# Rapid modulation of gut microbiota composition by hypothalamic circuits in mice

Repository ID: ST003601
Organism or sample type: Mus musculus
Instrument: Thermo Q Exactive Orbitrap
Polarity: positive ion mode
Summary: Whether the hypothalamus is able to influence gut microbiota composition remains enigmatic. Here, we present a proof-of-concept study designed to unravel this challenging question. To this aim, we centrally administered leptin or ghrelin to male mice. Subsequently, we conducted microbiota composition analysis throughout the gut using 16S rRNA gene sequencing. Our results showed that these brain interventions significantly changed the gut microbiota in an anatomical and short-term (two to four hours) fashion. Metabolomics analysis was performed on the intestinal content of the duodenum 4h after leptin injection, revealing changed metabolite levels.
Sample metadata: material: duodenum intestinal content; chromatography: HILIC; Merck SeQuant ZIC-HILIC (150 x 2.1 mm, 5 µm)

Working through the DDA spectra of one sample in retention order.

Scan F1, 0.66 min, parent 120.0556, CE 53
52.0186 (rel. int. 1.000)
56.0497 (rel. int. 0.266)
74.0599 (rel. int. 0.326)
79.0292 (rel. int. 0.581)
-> Ion formula C6H6N3+; adduct and structure open. (p = 0.99).
Peak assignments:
- m/z 52.0186 C3H2N+ loss of C3H4N2
- m/z 79.0292 C4H3N2+ loss of C2H3N

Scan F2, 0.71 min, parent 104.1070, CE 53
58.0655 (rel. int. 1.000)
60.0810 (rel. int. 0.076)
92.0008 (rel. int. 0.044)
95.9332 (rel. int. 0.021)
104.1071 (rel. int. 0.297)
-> Ion formula C5H14NO+; adduct and structure open. (p = 1.00).
Peak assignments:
- m/z 58.0655 C3H8N+ loss of C2H6O
- m/z 60.0810 C3H10N+ loss of C2H4O
- m/z 104.1071 C5H14NO+ precursor

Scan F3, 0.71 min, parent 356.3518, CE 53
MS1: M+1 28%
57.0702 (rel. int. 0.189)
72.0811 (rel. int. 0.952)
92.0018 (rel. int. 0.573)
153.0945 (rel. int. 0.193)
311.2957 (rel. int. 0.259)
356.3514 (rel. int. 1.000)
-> Likely formula C22H45NO2 ([M+H]+, ion C22H46NO2+). (p = 0.99).
Peak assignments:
- m/z 57.0702 C4H9+
- m/z 72.0811 C4H10N+
- m/z 311.2957 C20H39O2+ loss of C2H7N
- m/z 356.3514 C22H46NO2+ precursor
Chance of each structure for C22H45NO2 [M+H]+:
- 2-(dimethylamino)ethyl octadecanoate, CCCCCCCCCCCCCCCCCC(=O)OCCN(C)C (0.12)
- 1-(dimethylamino)ethyl octadecanoate, CCCCCCCCCCCCCCCCCC(=O)OC(C)N(C)C (0.07)
- none of these (0.81)

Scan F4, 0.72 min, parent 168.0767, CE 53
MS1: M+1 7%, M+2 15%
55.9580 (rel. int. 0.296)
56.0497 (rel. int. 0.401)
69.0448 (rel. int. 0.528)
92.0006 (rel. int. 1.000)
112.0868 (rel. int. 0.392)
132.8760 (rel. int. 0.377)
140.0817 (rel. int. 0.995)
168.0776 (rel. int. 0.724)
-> Ion formula C7H10N3O2+; adduct and structure open. (p = 0.99).
Peak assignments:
- m/z 56.0497 C3H6N+ loss of C4H4N2O2
- m/z 69.0448 C3H5N2+ loss of C4H5NO2
- m/z 92.0006 C4N2O+•
- m/z 112.0868 C5H10N3+ loss of C2O2
- m/z 140.0817 C6H10N3O+ loss of CO
- m/z 168.0776 C7H10N3O2+ precursor

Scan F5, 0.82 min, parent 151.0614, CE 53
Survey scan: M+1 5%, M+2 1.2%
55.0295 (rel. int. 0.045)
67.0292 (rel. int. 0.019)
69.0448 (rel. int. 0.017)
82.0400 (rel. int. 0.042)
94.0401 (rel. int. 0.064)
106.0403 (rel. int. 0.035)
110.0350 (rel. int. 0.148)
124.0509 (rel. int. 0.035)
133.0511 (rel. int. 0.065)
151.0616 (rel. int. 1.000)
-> Level 3: related to the [M+H]+ ion of Hypoxanthine, O=c1[nH]cnc2[nH]cnc12, with +CH2 (+14.0157 Da). 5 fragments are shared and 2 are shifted. So [M+H]+ of C6H6N4O. Likely change: one more CH2 (methylated form or homolog). Treat the relationship as a lead only.
Peak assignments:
- m/z 55.0295 C2H3N2+ loss of C4H4N2O
- m/z 67.0292 C3H3N2+ loss of C3H4N2O
- m/z 69.0448 C3H5N2+ loss of C3H2N2O
- m/z 82.0400 C3H4N3+ loss of C3H3NO
- m/z 94.0401 C4H4N3+ loss of C2H3NO
- m/z 106.0403 C5H4N3+ loss of CH3NO
- m/z 110.0350 C4H4N3O+ loss of C2H3N
- m/z 124.0509 C5H6N3O+ loss of HCN
- m/z 133.0511 C6H5N4+ loss of H2O
- m/z 151.0616 C6H7N4O+ precursor
